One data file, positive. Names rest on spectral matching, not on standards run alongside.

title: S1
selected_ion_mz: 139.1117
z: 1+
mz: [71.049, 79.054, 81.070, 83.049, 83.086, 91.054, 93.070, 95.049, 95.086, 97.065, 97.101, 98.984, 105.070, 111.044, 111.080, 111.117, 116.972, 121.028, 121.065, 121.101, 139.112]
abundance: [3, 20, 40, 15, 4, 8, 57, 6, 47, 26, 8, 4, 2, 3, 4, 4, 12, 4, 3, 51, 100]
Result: Ion formula C9H15O+; adduct and structure open. Retention 9.2 min.
Annotated peaks: 139.112: precursor; 121.101: C9H13+ loss of H2O; 111.117: C8H15+ loss of CO; 111.080: C7H11O+ loss of C2H4; 97.101: C7H13+ loss of C2H2O; 97.065: C6H9O+ loss of C3H6; 95.086: C7H11+ loss of C2H4O; 95.049: C6H7O+ loss of C3H8; 93.070: C7H9+ loss of C2H6O; 91.054: C7H7+ loss of C2H8O; 83.086: C6H11+ loss of C3H4O; 83.049: C5H7O+ loss of C4H8; 81.070: C6H9+ loss of C3H6O; 79.054: C6H7+ loss of C3H8O; 71.049: C4H7O+ loss of C5H8

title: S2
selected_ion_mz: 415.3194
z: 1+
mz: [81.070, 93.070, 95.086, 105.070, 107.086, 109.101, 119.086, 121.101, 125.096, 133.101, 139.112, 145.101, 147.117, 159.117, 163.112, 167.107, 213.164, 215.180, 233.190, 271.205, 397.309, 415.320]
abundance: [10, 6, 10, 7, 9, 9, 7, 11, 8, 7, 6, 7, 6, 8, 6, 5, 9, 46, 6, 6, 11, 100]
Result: Ion formula C27H43O3+; adduct and structure open. Retention 9.3 min.
Annotated peaks: 415.320: precursor; 397.309: C27H41O2+ loss of H2O; 271.205: C19H27O+; 233.190: C16H25O+; 215.180: C16H23+; 213.164: C16H21+; 167.107: C10H15O2+; 163.112: C11H15O+; 159.117: C12H15+; 147.117: C11H15+; 145.101: C11H13+; 139.112: C9H15O+; 133.101: C10H13+; 125.096: C8H13O+; 121.101: C9H13+; 119.086: C9H11+; 109.101: C8H13+; 107.086: C8H11+; 105.070: C8H9+; 95.086: C7H11+; 93.070: C7H9+; 81.070: C6H9+

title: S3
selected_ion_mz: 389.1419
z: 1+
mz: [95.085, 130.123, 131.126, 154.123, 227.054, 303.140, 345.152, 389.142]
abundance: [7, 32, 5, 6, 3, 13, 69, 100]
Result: Ion C15H26NaO10+, likely [M+Na]+ of C15H26O10; structure open. Class: Fatty Acyls. Retention 9.3 min.
Annotated peaks: 389.142: precursor; 345.152: C14H26NaO8+ loss of CO2; 303.140: C12H24NaO7+ loss of C3H2O3; 95.085: C7H11+

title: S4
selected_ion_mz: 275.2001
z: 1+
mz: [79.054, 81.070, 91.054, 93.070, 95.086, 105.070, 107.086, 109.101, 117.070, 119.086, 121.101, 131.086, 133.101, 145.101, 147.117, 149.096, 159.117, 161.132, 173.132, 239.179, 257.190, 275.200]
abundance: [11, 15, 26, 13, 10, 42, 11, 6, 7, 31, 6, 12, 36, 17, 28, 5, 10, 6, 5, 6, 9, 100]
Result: Ion formula C18H27O2+; adduct and structure open. Class: Fatty Acyls. Retention 9.2 min.
Annotated peaks: 275.200: precursor; 257.190: C18H25O+ loss of H2O; 239.179: C18H23+ loss of 2 H2O; 173.132: C13H17+; 161.132: C12H17+; 159.117: C12H15+; 149.096: C10H13O+; 147.117: C11H15+; 145.101: C11H13+; 133.101: C10H13+; 131.086: C10H11+; 121.101: C9H13+; 119.086: C9H11+; 117.070: C9H9+; 109.101: C8H13+; 107.086: C8H11+; 105.070: C8H9+; 95.086: C7H11+; 93.070: C7H9+; 91.054: C7H7+; 81.070: C6H9+; 79.054: C6H7+

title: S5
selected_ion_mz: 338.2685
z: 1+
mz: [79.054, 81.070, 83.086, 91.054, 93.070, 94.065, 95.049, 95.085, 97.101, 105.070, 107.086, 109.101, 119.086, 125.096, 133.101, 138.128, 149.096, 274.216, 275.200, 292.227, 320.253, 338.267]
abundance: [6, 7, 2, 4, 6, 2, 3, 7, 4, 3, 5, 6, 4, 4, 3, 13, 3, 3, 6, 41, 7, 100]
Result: Ion formula C20H36NO3+; adduct and structure open. Retention 9.4 min.
Annotated peaks: 338.267: precursor; 292.227: C18H30NO2+ loss of C2H6O; 275.200: C18H27O2+ loss of C2H9NO; 274.216: C18H28NO+ loss of C2H8O2; 149.096: C10H13O+; 138.128: C9H16N+; 133.101: C10H13+; 125.096: C8H13O+; 119.086: C9H11+; 109.101: C8H13+; 107.086: C8H11+; 105.070: C8H9+; 97.101: C7H13+; 95.085: C7H11+; 95.049: C6H7O+; 94.065: C6H8N+; 93.070: C7H9+; 91.054: C7H7+; 83.086: C6H11+; 81.070: C6H9+; 79.054: C6H7+

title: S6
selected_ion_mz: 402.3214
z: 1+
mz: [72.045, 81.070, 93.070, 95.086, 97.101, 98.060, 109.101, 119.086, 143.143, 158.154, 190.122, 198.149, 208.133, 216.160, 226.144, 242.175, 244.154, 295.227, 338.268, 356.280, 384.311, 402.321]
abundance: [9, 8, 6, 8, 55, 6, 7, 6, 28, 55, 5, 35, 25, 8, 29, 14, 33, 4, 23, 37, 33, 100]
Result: Ion formula probably C22H44NO5+. Retention 9.3 min.
Annotated peaks: 402.321: precursor; 384.311: C22H42NO4+ loss of H2O; 356.280: C20H38NO4+ loss of C2H6O; 338.268: C20H36NO3+ loss of C2H8O2; 244.154: C12H22NO4+; 242.175: C13H24NO3+; 216.160: C11H22NO3+; 208.133: C12H18NO2+; 198.149: C11H20NO2+; 190.122: C12H16NO+; 158.154: C9H20NO+; 143.143: C9H19O+; 119.086: C9H11+; 109.101: C8H13+; 98.060: C5H8NO+; 97.101: C7H13+; 95.086: C7H11+; 93.070: C7H9+; 81.070: C6H9+; 72.045: C3H6NO+

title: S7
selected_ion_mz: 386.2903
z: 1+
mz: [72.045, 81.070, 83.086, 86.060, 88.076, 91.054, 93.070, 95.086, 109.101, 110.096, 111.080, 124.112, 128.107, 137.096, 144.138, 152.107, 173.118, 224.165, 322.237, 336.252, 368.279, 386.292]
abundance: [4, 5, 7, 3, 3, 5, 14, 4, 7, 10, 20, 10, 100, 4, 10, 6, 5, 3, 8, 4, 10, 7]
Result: Ion C21H40NO5+, likely [M+H]+ of C21H39NO5; structure open. Retention 9.2 min.
Annotated peaks: 386.292: precursor; 368.279: C21H38NO4+ loss of H2O; 322.237: C19H32NO3+ loss of C2H8O2; 173.118: C9H17O3+; 152.107: C9H14NO+; 144.138: C8H18NO+; 128.107: C7H14NO+; 124.112: C8H14N+; 111.080: C7H11O+; 110.096: C7H12N+; 109.101: C8H13+; 95.086: C7H11+; 93.070: C7H9+; 91.054: C7H7+; 83.086: C6H11+; 81.070: C6H9+; 72.045: C3H6NO+

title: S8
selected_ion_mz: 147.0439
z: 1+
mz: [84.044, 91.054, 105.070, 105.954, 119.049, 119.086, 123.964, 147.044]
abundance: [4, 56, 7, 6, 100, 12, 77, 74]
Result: Ion formula C9H7O2+; adduct and structure open. Retention 9.4 min.
Annotated peaks: 147.044: precursor; 119.049: C8H7O+ loss of CO; 91.054: C7H7+ loss of C2O2

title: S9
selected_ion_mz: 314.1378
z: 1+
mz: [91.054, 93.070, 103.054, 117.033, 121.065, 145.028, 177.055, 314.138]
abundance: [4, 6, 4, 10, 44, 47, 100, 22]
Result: C18H19NO4, seen as [M+H]+. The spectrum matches feruloyltyramine, COc1cc(C=CC(=O)NCCc2ccc(O)cc2)ccc1O (MSI level 2). (Phenols). Retention 9.4 min.
Annotated peaks: 314.138: precursor; 177.055: C10H9O3+ feruloyl acylium; 145.028: C9H5O2+; 121.065: C8H9O+ (piece *CCc1ccc(O)cc1); 117.033: C8H5O+; 103.054: C8H7+; 93.070: C7H9+; 91.054: C7H7+ benzyl/tropylium

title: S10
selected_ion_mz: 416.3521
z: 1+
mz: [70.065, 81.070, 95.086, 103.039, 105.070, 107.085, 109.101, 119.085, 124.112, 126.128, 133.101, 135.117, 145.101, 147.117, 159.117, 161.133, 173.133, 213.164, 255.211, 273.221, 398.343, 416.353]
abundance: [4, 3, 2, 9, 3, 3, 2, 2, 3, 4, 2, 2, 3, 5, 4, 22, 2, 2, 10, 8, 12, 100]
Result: [M+H]+ of Tomatidine (C27H45NO2); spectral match. CC1CCC2(NC1)OC1CC3C4CCC5CC(O)CCC5(C)C4CCC3(C)C1C2C Isomers are not excluded. Class: Steroids and steroid derivatives. Retention 9.2 min.
Annotated peaks: 416.353: precursor; 398.343: C27H44NO+ loss of H2O; 273.221: C19H29O+; 255.211: C19H27+; 213.164: C16H21+; 173.133: C13H17+; 161.133: C12H17+; 159.117: C12H15+; 147.117: C11H15+; 145.101: C11H13+; 135.117: C10H15+; 133.101: C10H13+; 126.128: C8H16N+; 124.112: C8H14N+; 119.085: C9H11+; 109.101: C8H13+; 107.085: C8H11+; 105.070: C8H9+; 95.086: C7H11+; 81.070: C6H9+; 70.065: C4H8N+

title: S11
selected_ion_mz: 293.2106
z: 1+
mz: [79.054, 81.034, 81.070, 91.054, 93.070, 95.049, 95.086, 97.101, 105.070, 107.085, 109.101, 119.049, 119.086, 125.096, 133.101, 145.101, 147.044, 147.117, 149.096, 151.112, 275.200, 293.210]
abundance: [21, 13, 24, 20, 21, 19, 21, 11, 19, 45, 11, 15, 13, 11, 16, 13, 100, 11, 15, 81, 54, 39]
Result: Ion formula C18H29O3+; adduct and structure open. Retention 9.2 min.
Annotated peaks: 293.210: precursor; 275.200: C18H27O2+ loss of H2O; 151.112: C10H15O+; 149.096: C10H13O+; 147.117: C11H15+; 147.044: C9H7O2+; 145.101: C11H13+; 133.101: C10H13+; 125.096: C8H13O+; 119.086: C9H11+; 119.049: C8H7O+; 109.101: C8H13+; 107.085: C8H11+; 105.070: C8H9+; 97.101: C7H13+; 95.086: C7H11+; 95.049: C6H7O+; 93.070: C7H9+; 91.054: C7H7+; 81.070: C6H9+; 81.034: C5H5O+; 79.054: C6H7+

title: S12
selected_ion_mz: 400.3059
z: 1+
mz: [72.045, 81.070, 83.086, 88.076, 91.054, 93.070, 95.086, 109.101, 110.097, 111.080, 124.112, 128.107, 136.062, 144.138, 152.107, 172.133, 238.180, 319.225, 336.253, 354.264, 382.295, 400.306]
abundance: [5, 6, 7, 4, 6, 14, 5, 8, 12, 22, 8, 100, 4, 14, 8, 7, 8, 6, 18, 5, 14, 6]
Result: Ion formula probably C22H42NO5+. Retention 9.4 min.
Annotated peaks: 400.306: precursor; 382.295: C22H40NO4+ loss of H2O; 354.264: C20H36NO4+ loss of C2H6O; 336.253: C20H34NO3+ loss of C2H8O2; 319.225: C20H31O3+ loss of C2H11NO2; 238.180: C14H24NO2+; 172.133: C9H18NO2+; 152.107: C9H14NO+; 144.138: C8H18NO+; 128.107: C7H14NO+; 124.112: C8H14N+; 111.080: C7H11O+; 110.097: C7H12N+; 109.101: C8H13+; 95.086: C7H11+; 93.070: C7H9+; 91.054: C7H7+; 88.076: C4H10NO+; 83.086: C6H11+; 81.070: C6H9+; 72.045: C3H6NO+

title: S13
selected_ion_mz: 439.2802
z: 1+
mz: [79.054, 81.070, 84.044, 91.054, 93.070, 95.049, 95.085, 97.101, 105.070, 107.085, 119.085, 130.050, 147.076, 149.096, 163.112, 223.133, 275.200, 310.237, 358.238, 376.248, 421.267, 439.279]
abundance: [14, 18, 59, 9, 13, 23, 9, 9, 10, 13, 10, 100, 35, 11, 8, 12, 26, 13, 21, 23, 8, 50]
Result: Ion C23H39N2O6+, likely [M+H]+ of C23H38N2O6; structure open. Class: Carboxylic acids and derivatives. Retention 9.4 min.
Annotated peaks: 439.279: precursor; 376.248: C22H34NO4+ loss of CH5NO2; 358.238: C22H32NO3+ loss of CH7NO3; 310.237: C18H32NO3+; 275.200: C18H27O2+; 223.133: C13H19O3+; 163.112: C11H15O+; 149.096: C10H13O+; 147.076: C5H11N2O3+; 130.050: C5H8NO3+; 119.085: C9H11+; 107.085: C8H11+; 105.070: C8H9+; 97.101: C7H13+; 95.085: C7H11+; 95.049: C6H7O+; 93.070: C7H9+; 91.054: C7H7+; 84.044: C4H6NO+; 81.070: C6H9+; 79.054: C6H7+

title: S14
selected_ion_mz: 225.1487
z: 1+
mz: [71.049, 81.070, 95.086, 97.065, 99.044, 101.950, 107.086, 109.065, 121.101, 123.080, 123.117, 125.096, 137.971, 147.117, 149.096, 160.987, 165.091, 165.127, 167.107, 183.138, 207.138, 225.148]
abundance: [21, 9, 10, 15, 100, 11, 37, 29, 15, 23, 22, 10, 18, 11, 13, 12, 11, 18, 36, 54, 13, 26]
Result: Ion formula C13H21O3+; adduct and structure open. Retention 9.2 min.
Annotated peaks: 225.148: precursor; 207.138: C13H19O2+ loss of H2O; 183.138: C11H19O2+ loss of C2H2O; 167.107: C10H15O2+ loss of C3H6O; 165.127: C11H17O+ loss of C2H4O2; 165.091: C10H13O2+ loss of C3H8O; 149.096: C10H13O+ loss of C3H8O2; 147.117: C11H15+ loss of C2H6O3; 125.096: C8H13O+; 123.117: C9H15+; 123.080: C8H11O+; 121.101: C9H13+; 109.065: C7H9O+; 107.086: C8H11+; 99.044: C5H7O2+; 97.065: C6H9O+; 95.086: C7H11+; 81.070: C6H9+; 71.049: C4H7O+

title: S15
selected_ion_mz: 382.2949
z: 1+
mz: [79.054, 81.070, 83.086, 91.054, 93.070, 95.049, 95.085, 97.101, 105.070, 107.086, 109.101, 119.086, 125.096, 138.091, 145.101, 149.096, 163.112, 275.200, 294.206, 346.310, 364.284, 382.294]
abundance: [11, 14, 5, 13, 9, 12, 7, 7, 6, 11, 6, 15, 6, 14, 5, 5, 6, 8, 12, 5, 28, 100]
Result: Ion formula C22H40NO4+; adduct and structure open. Retention 9.4 min.
Annotated peaks: 382.294: precursor; 364.284: C22H38NO3+ loss of H2O; 294.206: C17H28NO3+ loss of C5H12O; 163.112: C11H15O+; 149.096: C10H13O+; 145.101: C11H13+; 138.091: C8H12NO+; 125.096: C8H13O+; 119.086: C9H11+; 109.101: C8H13+; 107.086: C8H11+; 105.070: C8H9+; 97.101: C7H13+; 95.085: C7H11+; 95.049: C6H7O+; 93.070: C7H9+; 91.054: C7H7+; 83.086: C6H11+; 81.070: C6H9+; 79.054: C6H7+

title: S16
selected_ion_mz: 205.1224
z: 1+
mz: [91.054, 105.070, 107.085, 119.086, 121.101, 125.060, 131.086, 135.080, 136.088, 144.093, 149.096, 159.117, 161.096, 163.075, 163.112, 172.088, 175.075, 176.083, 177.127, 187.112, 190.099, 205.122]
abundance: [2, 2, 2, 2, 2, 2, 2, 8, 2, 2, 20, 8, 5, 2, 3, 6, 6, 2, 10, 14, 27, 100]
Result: Ion formula C13H17O2+; adduct and structure open. Retention 9.2 min.
Annotated peaks: 205.122: precursor; 190.099: C12H14O2+•; 187.112: C13H15O+ loss of H2O; 177.127: C12H17O+ loss of CO; 175.075: C11H11O2+ loss of C2H6; 172.088: C12H12O+•; 163.112: C11H15O+ loss of C2H2O; 163.075: C10H11O2+ loss of C3H6; 161.096: C11H13O+ loss of C2H4O; 159.117: C12H15+ loss of CH2O2; 149.096: C10H13O+ loss of C3H4O; 135.080: C9H11O+ loss of C4H6O; 131.086: C10H11+ loss of C3H6O2; 125.060: C7H9O2+ loss of C6H8; 121.101: C9H13+ loss of C4H4O2; 119.086: C9H11+ loss of C4H6O2; 107.085: C8H11+ loss of C5H6O2; 105.070: C8H9+; 91.054: C7H7+

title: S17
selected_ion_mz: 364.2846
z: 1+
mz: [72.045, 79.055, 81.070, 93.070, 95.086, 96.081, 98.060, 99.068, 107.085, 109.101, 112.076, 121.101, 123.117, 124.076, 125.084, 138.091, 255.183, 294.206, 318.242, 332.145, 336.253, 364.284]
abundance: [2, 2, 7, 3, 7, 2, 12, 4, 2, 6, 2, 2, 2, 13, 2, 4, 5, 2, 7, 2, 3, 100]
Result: Ion formula C22H38NO3+; adduct and structure open. Retention 9.4 min.
Annotated peaks: 364.284: precursor; 336.253: C20H34NO3+ loss of C2H4; 318.242: C20H32NO2+ loss of C2H6O; 294.206: C17H28NO3+ loss of C5H10; 138.091: C8H12NO+; 124.076: C7H10NO+; 123.117: C9H15+; 121.101: C9H13+; 112.076: C6H10NO+; 109.101: C8H13+; 107.085: C8H11+; 98.060: C5H8NO+; 96.081: C6H10N+; 95.086: C7H11+; 93.070: C7H9+; 81.070: C6H9+; 79.055: C6H7+; 72.045: C3H6NO+

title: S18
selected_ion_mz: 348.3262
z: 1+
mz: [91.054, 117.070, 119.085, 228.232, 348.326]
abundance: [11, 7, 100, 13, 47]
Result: Ion formula C23H42NO+; adduct and structure open. Class: Benzene and substituted derivatives. Retention 9.4 min.
Annotated peaks: 348.326: precursor; 228.232: C14H30NO+; 119.085: C9H11+; 117.070: C9H9+; 91.054: C7H7+

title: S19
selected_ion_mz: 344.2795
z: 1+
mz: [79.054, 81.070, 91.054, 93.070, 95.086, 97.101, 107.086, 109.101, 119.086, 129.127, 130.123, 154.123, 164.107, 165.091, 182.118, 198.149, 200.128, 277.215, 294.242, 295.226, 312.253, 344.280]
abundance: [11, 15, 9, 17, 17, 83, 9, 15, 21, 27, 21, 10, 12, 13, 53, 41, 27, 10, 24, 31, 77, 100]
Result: Ion formula C19H38NO4+; adduct and structure open. Class: Fatty Acyls. Retention 9.2 min.
Annotated peaks: 344.280: precursor; 312.253: C18H34NO3+ loss of CH4O; 295.226: C18H31O3+ loss of CH7NO; 294.242: C18H32NO2+ loss of CH6O2; 200.128: C10H18NO3+; 198.149: C11H20NO2+; 182.118: C10H16NO2+; 165.091: C10H13O2+; 164.107: C10H14NO+; 154.123: C9H16NO+; 130.123: C7H16NO+; 129.127: C8H17O+; 119.086: C9H11+; 109.101: C8H13+; 107.086: C8H11+; 97.101: C7H13+; 95.086: C7H11+; 93.070: C7H9+; 91.054: C7H7+; 81.070: C6H9+; 79.054: C6H7+

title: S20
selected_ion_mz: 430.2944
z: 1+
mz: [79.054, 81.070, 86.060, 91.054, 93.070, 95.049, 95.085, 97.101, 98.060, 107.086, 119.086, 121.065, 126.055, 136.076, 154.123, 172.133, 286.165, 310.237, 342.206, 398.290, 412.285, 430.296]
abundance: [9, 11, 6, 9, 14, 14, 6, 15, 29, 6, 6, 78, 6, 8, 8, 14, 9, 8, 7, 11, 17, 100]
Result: Ion formula probably C26H40NO4+. Retention 9.2 min.
Annotated peaks: 430.296: precursor; 412.285: C26H38NO3+ loss of H2O; 342.206: C21H28NO3+ loss of C5H12O; 310.237: C18H32NO3+; 172.133: C9H18NO2+; 154.123: C9H16NO+; 136.076: C8H10NO+; 126.055: C6H8NO2+; 121.065: C8H9O+; 119.086: C9H11+; 107.086: C8H11+; 98.060: C5H8NO+; 97.101: C7H13+; 95.085: C7H11+; 95.049: C6H7O+; 93.070: C7H9+; 91.054: C7H7+; 86.060: C4H8NO+; 81.070: C6H9+; 79.054: C6H7+

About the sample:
Organism or sample type: Solanum lycopersicum
Acquired on: Q Exactive
Preparation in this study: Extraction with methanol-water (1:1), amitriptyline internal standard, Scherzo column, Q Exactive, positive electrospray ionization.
Run details: extract: methanol-water (1:1); material: Seedling; method: Scherzo column, positive ESI, Q Exactive; time: 48h
Study: Tomato Endophyte Positive Mode
